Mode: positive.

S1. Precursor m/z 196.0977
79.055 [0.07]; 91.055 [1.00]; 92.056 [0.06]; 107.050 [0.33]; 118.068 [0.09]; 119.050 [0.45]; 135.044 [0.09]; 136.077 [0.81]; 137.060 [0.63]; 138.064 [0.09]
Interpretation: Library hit: Tyrosine methyl ester; C10H13NO3; [M+H]+; O(C)C(=O)C(N)Cc1ccc(O)cc1. Stereochemistry is not determined. Elutes at 58 s.
Annotated peaks: 91.055: C7H7+ benzyl/tropylium | 107.050: C7H7O+ hydroxybenzyl | 119.050: C8H7O+ (C2H7NO2 lost) | 136.077: C8H10NO+ tyrosine immonium | 137.060: C8H9O2+ (C2H5NO lost)

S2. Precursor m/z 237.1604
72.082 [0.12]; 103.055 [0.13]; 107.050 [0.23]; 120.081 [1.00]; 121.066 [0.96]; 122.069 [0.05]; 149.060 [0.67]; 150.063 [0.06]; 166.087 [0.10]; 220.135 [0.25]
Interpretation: Likely formula C13H20N2O2 ([M+H]+, ion C13H21N2O2+). Likely class: Benzene and substituted derivatives. Elutes at 77 s.
Structure candidates for C13H20N2O2 [M+H]+, most likely first: 17% NCCCCNC(=O)CCc1cccc(O)c1 (in silico) | 5% N-(4-aminobutyl)-3-(2-hydroxyphenyl)propanamide, NCCCCNC(=O)CCc1ccccc1O | 78% none of these
Annotated peaks: 72.082: C4H10N+ (C9H11NO2 lost) | 103.055: C8H7+ (C5H14N2O2 lost) | 107.050: C7H7O+ (C6H14N2O lost) | 120.081: C8H10N+ (C5H11NO2 lost) | 121.066: C8H9O+ (C5H12N2O lost) | 149.060: C9H9O2+ (C4H12N2 lost) | 166.087: C9H12NO2+ (C4H9N lost) | 220.135: C13H18NO2+ (NH3 lost)

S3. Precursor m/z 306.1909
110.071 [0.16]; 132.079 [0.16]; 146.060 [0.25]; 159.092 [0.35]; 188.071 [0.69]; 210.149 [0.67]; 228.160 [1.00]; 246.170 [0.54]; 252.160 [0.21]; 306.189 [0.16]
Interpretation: Likely formula C14H27NO6 ([M+H]+, ion C14H28NO6+). Elutes at 170 s.
Annotated peaks: 132.079: C9H10N+ (C5H18O6 lost) | 146.060: C9H8NO+ (C5H20O5 lost) | 210.149: C12H20NO2+ (C2H8O4 lost) | 228.160: C12H22NO3+ (C2H6O3 lost) | 246.170: C12H24NO4+ (C2H4O2 lost) | 252.160: C14H22NO3+ (3 H2O lost) | 306.189: C14H28NO6+ precursor

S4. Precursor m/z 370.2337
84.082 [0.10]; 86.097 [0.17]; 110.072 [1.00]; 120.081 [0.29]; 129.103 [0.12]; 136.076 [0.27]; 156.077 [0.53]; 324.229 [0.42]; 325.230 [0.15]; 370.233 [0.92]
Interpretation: The ion is C18H32N3O5+. Elutes at 185 s.
Annotated peaks: 84.082: C5H10N+ | 86.097: C5H12N+ | 110.072: C5H8N3+ | 120.081: C8H10N+ | 129.103: C6H13N2O+ | 136.076: C8H10NO+ | 156.077: C6H10N3O2+ | 324.229: C17H30N3O3+ (CH2O2 lost) | 370.233: C18H32N3O5+ precursor

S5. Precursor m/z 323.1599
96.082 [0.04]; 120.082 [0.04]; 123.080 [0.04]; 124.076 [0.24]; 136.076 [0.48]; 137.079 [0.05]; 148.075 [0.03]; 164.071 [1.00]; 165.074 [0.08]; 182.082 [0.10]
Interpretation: The ion is C16H23N2O5+. Elutes at 201 s.
Annotated peaks: 123.080: C8H11O+ | 124.076: C7H10NO+ (C9H13NO4 lost) | 136.076: C8H10NO+ (C8H13NO4 lost) | 164.071: C9H10NO2+ (C7H13NO3 lost) | 182.082: C9H12NO3+ (C7H11NO2 lost)

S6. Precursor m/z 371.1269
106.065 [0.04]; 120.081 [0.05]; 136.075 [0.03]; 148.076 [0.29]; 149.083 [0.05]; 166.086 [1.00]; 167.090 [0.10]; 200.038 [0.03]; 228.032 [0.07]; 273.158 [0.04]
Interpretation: No annotation. Elutes at 210 s.

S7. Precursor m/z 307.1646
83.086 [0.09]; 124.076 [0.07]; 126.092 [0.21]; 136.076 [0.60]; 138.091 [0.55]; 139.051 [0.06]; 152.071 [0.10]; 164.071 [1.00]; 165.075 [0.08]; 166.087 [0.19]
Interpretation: The ion is C16H23N2O4+. Elutes at 214 s.
Annotated peaks: 83.086: C6H11+ | 124.076: C7H10NO+ (C9H13NO3 lost) | 126.092: C7H12NO+ (C9H11NO3 lost) | 136.076: C8H10NO+ (C8H13NO3 lost) | 138.091: C8H12NO+ (C8H11NO3 lost) | 139.051: C6H7N2O2+ (C10H16O2 lost) | 152.071: C8H10NO2+ (C8H13NO2 lost) | 164.071: C9H10NO2+ (C7H13NO2 lost) | 166.087: C9H12NO2+ (C7H11NO2 lost)

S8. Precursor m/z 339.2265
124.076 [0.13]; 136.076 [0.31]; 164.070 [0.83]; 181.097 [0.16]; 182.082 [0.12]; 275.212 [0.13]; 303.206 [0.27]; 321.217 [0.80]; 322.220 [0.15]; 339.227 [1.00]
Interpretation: Tentative composition C18H31N2O4+. Elutes at 226 s.
Annotated peaks: 124.076: C7H10NO+ | 136.076: C8H10NO+ | 164.070: C9H10NO2+ (C9H21NO2 lost) | 181.097: C9H13N2O2+ (C9H18O2 lost) | 182.082: C9H12NO3+ (C9H19NO lost) | 275.212: C17H27N2O+ (CH2O2 + H2O lost) | 303.206: C18H27N2O2+ (2 H2O lost) | 321.217: C18H29N2O3+ (H2O lost) | 339.227: C18H31N2O4+ precursor

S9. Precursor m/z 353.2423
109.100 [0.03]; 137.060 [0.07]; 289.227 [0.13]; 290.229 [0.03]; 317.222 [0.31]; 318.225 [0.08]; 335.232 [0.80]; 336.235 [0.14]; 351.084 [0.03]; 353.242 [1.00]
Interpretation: Likely formula C19H32N2O4 ([M+H]+, ion C19H33N2O4+). Elutes at 240 s.
Annotated peaks: 137.060: C8H9O2+ | 289.227: C18H29N2O+ (CH2O2 + H2O lost) | 317.222: C19H29N2O2+ (2 H2O lost) | 335.232: C19H31N2O3+ (H2O lost) | 353.242: C19H33N2O4+ precursor

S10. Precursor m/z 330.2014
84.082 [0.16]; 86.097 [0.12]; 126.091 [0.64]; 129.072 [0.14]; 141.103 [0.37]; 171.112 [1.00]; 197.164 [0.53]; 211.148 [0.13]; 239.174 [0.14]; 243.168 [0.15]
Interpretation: The ion is C15H28N3O5+. Elutes at 247 s.
Annotated peaks: 84.082: C5H10N+ | 86.097: C5H12N+ | 126.091: C7H12NO+ | 141.103: C7H13N2O+ (C8H15NO4 lost) | 171.112: C8H15N2O2+ (C7H13NO3 lost) | 197.164: C11H21N2O+ (C4H7NO4 lost) | 239.174: C13H23N2O2+ (C2H5NO3 lost) | 243.168: C12H23N2O3+ (C3H5NO2 lost)

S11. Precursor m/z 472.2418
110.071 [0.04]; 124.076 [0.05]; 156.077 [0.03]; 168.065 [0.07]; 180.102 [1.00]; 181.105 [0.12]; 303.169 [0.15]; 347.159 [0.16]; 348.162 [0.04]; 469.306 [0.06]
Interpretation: Unknown. Elutes at 252 s.

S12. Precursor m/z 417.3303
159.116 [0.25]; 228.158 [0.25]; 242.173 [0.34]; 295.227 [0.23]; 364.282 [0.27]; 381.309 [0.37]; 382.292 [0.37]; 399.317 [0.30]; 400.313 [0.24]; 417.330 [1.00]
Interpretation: Formula C22H44N2O5 ([M+H]+), rings plus double bonds: 2. No structure assigned. Elutes at 257 s.
Annotated peaks: 159.116: C12H15+ | 228.158: C12H22NO3+ (C10H23NO2 lost) | 242.173: C13H24NO3+ (C9H21NO2 lost) | 364.282: C22H38NO3+ (2 H2O + NH3 lost) | 381.309: C22H41N2O3+ (2 H2O lost) | 382.292: C22H40NO4+ (H2O + NH3 lost) | 399.317: C22H43N2O4+ (H2O lost) | 417.330: C22H45N2O5+ precursor

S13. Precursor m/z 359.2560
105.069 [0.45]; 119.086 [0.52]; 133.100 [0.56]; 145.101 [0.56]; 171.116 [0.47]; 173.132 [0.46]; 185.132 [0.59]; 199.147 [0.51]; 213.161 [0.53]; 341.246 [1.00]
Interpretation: The ion is C23H35O3+. Likely class: Steroids and steroid derivatives. Elutes at 269 s.
Structure candidates for C23H38O5 [M+H-2H2O]+, most likely first: 8% Noravicholic acid, CC(CC(=O)O)C1C(O)CC2C3C(O)CC4CC(O)CCC4(C)C3CCC21C | 3% Norhyocholic acid, CC(CC(=O)O)C1CCC2C3C(O)C(O)C4CC(O)CCC4(C)C3CCC12C | 3% Norcholic acid, CC(CC(=O)O)C1CCC2C3C(O)CC4CC(O)CCC4(C)C3CC(O)C12C | 86% none of these
Annotated peaks: 105.069: C8H9+ | 119.086: C9H11+ | 133.100: C10H13+ | 145.101: C11H13+ | 171.116: C13H15+ (C10H20O3 lost) | 173.132: C13H17+ (C10H18O3 lost) | 185.132: C14H17+ (C9H18O3 lost) | 199.147: C15H19+ (C8H16O3 lost) | 213.161: C16H21+ (C7H14O3 lost) | 341.246: C23H33O2+ (H2O lost)

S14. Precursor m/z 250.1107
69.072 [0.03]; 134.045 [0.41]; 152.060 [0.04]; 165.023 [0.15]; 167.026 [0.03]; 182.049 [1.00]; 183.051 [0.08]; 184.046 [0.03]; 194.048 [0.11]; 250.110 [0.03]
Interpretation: Likely formula C11H15N5S ([M+H]+, ion C11H16N5S+). Likely class: Imidazopyrimidines. Elutes at 277 s.
Structure candidates for C11H15N5S [M+H]+, most likely first: 34% N-(3-methylbut-2-enyl)-2-methylsulfanyl-7H-purin-6-amine, CSc1nc(NCC=C(C)C)c2[nH]cnc2n1 | 66% none of these
Annotated peaks: 134.045: C5H4N5+ (C6H12S lost) | 165.023: C6H5N4S+ (C5H11N lost) | 182.049: C6H8N5S+ (C5H8 lost) | 194.048: C7H8N5S+ (C4H8 lost) | 250.110: C11H16N5S+ precursor

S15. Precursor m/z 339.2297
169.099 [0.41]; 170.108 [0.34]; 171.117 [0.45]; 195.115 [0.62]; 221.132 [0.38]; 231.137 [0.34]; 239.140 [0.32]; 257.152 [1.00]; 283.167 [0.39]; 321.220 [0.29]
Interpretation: The ion is C23H31O2+. Elutes at 280 s.
Annotated peaks: 169.099: C13H13+ (C10H18O2 lost) | 171.117: C13H15+ (C10H16O2 lost) | 195.115: C15H15+ (C8H16O2 lost) | 221.132: C17H17+ (C6H14O2 lost) | 231.137: C15H19O2+ (C8H12 lost) | 239.140: C17H19O+ (C6H12O lost) | 257.152: C17H21O2+ (C6H10 lost) | 283.167: C19H23O2+ (C4H8 lost) | 321.220: C23H29O+ (H2O lost)

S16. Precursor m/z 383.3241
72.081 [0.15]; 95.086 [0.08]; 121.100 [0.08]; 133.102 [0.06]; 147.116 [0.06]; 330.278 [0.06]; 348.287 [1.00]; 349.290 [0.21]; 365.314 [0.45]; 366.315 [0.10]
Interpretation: Likely formula C22H42N2O3 ([M+H]+, ion C22H43N2O3+). Elutes at 300 s.
Annotated peaks: 72.081: C4H10N+ | 95.086: C7H11+ | 121.100: C9H13+ | 133.102: C10H13+ | 147.116: C11H15+ | 330.278: C22H36NO+ (2 H2O + NH3 lost) | 348.287: C22H38NO2+ (H2O + NH3 lost) | 365.314: C22H41N2O2+ (H2O lost)

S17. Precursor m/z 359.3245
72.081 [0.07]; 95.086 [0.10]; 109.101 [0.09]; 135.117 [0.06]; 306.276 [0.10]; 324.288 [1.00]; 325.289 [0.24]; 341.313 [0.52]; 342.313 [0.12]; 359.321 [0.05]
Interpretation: Likely formula C20H42N2O3 ([M+H]+, ion C20H43N2O3+). Elutes at 302 s.
Structure candidates for C20H42N2O3 [M+H]+, most likely first: 9% NCCCCNC(=O)CCCCCCCCC(O)CCCCCCO (in silico) | 7% NCCCCNC(=O)CCCCCCCC(O)CCCCCCCO (in silico) | 84% none of these
Annotated peaks: 72.081: C4H10N+ | 95.086: C7H11+ | 109.101: C8H13+ | 135.117: C10H15+ | 306.276: C20H36NO+ (2 H2O + NH3 lost) | 324.288: C20H38NO2+ (H2O + NH3 lost) | 341.313: C20H41N2O2+ (H2O lost)

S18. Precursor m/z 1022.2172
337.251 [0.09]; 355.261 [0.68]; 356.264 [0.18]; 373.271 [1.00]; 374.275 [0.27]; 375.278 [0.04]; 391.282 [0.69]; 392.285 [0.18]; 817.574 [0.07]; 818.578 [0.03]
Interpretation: No confident match or formula. Elutes at 306 s.

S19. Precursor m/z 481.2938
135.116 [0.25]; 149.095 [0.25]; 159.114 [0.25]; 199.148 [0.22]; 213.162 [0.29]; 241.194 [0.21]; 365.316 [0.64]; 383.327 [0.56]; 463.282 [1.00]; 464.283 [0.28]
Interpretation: Likely formula C27H48O7S ([M+H-2H2O]+, ion C27H45O5S+). Elutes at 335 s.
Structure candidates for C27H48O7S [M+H-2H2O]+, most likely first: 10% CC(CCCC(C)C1CCC2C3C(O)CC4CC(O)CCC4(C)C3CC(O)C12C)COS(=O)(=O)O (in silico) | 90% none of these
Annotated peaks: 135.116: C10H15+ | 149.095: C10H13O+ | 159.114: C12H15+ | 199.148: C15H19+ | 213.162: C16H21+ | 241.194: C18H25+ | 383.327: C27H43O+ (H2O4S lost) | 463.282: C27H43O4S+ (H2O lost)

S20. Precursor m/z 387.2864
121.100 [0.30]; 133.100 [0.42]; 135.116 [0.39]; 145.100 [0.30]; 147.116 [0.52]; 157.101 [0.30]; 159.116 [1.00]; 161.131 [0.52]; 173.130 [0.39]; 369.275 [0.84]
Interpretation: The ion is C25H39O3+. Likely class: Steroids and steroid derivatives. Elutes at 338 s.
Annotated peaks: 121.100: C9H13+ | 133.100: C10H13+ | 135.116: C10H15+ | 145.100: C11H13+ | 147.116: C11H15+ | 157.101: C12H13+ | 159.116: C12H15+ | 161.131: C12H17+ | 173.130: C13H17+ | 369.275: C25H37O2+ (H2O lost)

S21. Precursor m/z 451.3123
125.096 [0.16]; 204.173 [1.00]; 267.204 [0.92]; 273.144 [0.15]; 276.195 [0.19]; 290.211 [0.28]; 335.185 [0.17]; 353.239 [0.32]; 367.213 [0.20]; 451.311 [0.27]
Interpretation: The ion is C25H43N2O5+. Elutes at 348 s.
Annotated peaks: 125.096: C8H13O+ | 204.173: C14H22N+ | 267.204: C15H27N2O2+ (C10H16O3 lost) | 273.144: C12H21N2O5+ (C13H22 lost) | 276.195: C17H26NO2+ (C8H17NO3 lost) | 290.211: C18H28NO2+ (C7H15NO3 lost) | 335.185: C19H27O5+ (C6H16N2 lost) | 353.239: C19H33N2O4+ (C6H10O lost) | 451.311: C25H43N2O5+ precursor

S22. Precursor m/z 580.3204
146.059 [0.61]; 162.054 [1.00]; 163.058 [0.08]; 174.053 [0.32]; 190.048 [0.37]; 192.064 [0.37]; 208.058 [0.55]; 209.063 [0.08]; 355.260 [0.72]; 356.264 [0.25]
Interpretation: Not annotated. Elutes at 355 s.

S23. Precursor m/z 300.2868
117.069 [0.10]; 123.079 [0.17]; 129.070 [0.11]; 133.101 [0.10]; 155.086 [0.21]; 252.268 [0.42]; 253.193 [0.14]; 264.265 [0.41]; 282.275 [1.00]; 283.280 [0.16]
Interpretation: Likely formula C18H37NO2 ([M+H]+, ion C18H38NO2+). Elutes at 370 s.
Annotated peaks: 123.079: C8H11O+ (C10H27NO lost) | 133.101: C10H13+ (C8H25NO2 lost) | 252.268: C17H34N+ (CH4O2 lost) | 264.265: C18H34N+ (2 H2O lost) | 282.275: C18H36NO+ (H2O lost)

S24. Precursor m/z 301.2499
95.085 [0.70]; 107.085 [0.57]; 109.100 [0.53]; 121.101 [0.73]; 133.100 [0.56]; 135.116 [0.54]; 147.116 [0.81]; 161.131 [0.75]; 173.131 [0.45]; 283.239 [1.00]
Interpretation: The ion is C21H33O+. Likely class: Steroids and steroid derivatives. Elutes at 403 s.
Annotated peaks: 95.085: C7H11+ | 107.085: C8H11+ (C13H22O lost) | 109.100: C8H13+ (C13H20O lost) | 121.101: C9H13+ (C12H20O lost) | 133.100: C10H13+ (C11H20O lost) | 135.116: C10H15+ (C11H18O lost) | 147.116: C11H15+ (C10H18O lost) | 161.131: C12H17+ (C9H16O lost) | 173.131: C13H17+ (C8H16O lost) | 283.239: C21H31+ (H2O lost)

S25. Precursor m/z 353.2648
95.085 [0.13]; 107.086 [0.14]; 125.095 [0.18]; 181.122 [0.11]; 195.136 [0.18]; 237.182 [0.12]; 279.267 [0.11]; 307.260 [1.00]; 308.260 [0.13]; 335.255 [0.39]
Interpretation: Likely formula C21H36O4 ([M+H]+, ion C21H37O4+). Elutes at 409 s.
Annotated peaks: 95.085: C7H11+ | 107.086: C8H11+ | 125.095: C8H13O+ | 181.122: C11H17O2+ (C10H20O2 lost) | 195.136: C12H19O2+ (C9H18O2 lost) | 237.182: C15H25O2+ (C6H12O2 lost) | 279.267: C19H35O+ (C2H2O3 lost) | 307.260: C20H35O2+ (CH2O2 lost) | 335.255: C21H35O3+ (H2O lost)

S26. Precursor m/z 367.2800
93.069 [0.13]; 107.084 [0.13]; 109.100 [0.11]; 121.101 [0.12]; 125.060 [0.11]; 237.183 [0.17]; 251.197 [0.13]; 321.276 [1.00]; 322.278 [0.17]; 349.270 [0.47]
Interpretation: Likely formula C22H38O4 ([M+H]+, ion C22H39O4+). Elutes at 421 s.
Annotated peaks: 93.069: C7H9+ | 107.084: C8H11+ | 109.100: C8H13+ | 121.101: C9H13+ | 125.060: C7H9O2+ | 237.183: C15H25O2+ (C7H14O2 lost) | 251.197: C16H27O2+ (C6H12O2 lost) | 321.276: C21H37O2+ (CH2O2 lost) | 349.270: C22H37O3+ (H2O lost)

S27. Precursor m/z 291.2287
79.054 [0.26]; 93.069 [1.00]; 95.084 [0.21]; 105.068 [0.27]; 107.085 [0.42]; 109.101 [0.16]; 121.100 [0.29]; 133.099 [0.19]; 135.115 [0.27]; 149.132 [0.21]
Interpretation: The ion is C19H31O2+. Likely class: Fatty Acyls. Elutes at 427 s.
Annotated peaks: 79.054: C6H7+ | 93.069: C7H9+ (C12H22O2 lost) | 95.084: C7H11+ (C12H20O2 lost) | 105.068: C8H9+ (C11H22O2 lost) | 107.085: C8H11+ (C11H20O2 lost) | 109.101: C8H13+ (C11H18O2 lost) | 121.100: C9H13+ (C10H18O2 lost) | 135.115: C10H15+ (C9H16O2 lost) | 149.132: C11H17+ (C8H14O2 lost)

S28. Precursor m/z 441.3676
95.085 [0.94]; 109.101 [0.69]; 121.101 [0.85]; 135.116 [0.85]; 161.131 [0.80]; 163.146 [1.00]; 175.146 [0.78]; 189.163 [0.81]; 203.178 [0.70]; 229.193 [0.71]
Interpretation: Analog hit: 3-Hydroxy-11-ursen-28,13-olide | CC1CCC23CCC4(C)C5(C)CCC6C(C)(C)C(O)CCC6(C)C5C=CC4(OC2=O)C3C1C | [M+H]+ | delta -13.9793 | +H2 -O. So [M+H]+ of C30H48O2. Suggests a carbonyl reduced to CH2. The link is tentative. Elutes at 444 s.
Annotated peaks: 95.085: C7H11+ | 109.101: C8H13+ | 121.101: C9H13+ | 135.116: C10H15+ | 161.131: C12H17+ | 163.146: C12H19+ | 175.146: C13H19+ | 189.163: C14H21+ | 203.178: C15H23+ | 229.193: C17H25+

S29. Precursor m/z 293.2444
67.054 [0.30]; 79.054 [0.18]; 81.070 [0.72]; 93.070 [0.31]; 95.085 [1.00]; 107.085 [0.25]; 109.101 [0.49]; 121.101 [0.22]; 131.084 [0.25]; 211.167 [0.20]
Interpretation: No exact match. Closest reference: FA 20:3 ([M+H]+ 307.2632), shifted by -14.0157 (-CH2). Ion C19H33O2+, neutral C19H32O2. Reads as one CH2 fewer (demethylated form or lower homolog). The formula is firmer than the structure. Elutes at 449 s.
Annotated peaks: 67.054: C5H7+ | 79.054: C6H7+ | 81.070: C6H9+ | 93.070: C7H9+ | 95.085: C7H11+ (C12H22O2 lost) | 107.085: C8H11+ (C11H22O2 lost) | 109.101: C8H13+ (C11H20O2 lost) | 121.101: C9H13+ (C10H20O2 lost) | 131.084: C10H11+ (C9H22O2 lost)

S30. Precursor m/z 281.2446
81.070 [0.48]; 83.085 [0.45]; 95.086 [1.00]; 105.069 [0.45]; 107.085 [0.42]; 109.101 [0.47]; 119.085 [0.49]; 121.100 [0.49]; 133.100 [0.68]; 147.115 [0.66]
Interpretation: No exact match. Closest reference: FA 18:2 ethyl ester ([M+H]+ 309.2788), shifted by -28.0313 (-C2H4). Ion C18H33O2+, neutral C18H32O2. Suggests C2H4 fewer (chain two carbons shorter). The scaffold is a hypothesis. Elutes at 481 s.
Annotated peaks: 81.070: C6H9+ | 83.085: C6H11+ (C12H22O2 lost) | 95.086: C7H11+ (C11H22O2 lost) | 105.069: C8H9+ (C10H24O2 lost) | 107.085: C8H11+ (C10H22O2 lost) | 109.101: C8H13+ (C10H20O2 lost) | 119.085: C9H11+ (C9H22O2 lost) | 121.100: C9H13+ (C9H20O2 lost) | 133.100: C10H13+ (C8H20O2 lost) | 147.115: C11H15+ (C7H18O2 lost)

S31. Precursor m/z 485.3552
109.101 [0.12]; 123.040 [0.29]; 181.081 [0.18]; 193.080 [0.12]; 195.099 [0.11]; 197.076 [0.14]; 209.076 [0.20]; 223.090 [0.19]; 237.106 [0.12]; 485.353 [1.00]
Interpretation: Likely formula C29H50O4 ([M+Na]+, ion C29H50NaO4+). Likely class: Prenol lipids. Another ion of the same compound would help confirm this. Elutes at 494 s.
Annotated peaks: 109.101: C8H13+ | 123.040: C5H8NaO2+ | 181.081: C8H14NaO3+ | 195.099: C9H16NaO3+ | 197.076: C8H14NaO4+ | 209.076: C9H14NaO4+

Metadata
Sample origin: Mus musculus
Acquired on: maXis
Preparation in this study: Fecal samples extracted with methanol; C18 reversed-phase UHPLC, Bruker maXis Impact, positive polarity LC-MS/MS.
Extract: methanol
Method: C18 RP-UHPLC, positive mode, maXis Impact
Material: feces
Data set: SEED Mouse Fecal
MassIVE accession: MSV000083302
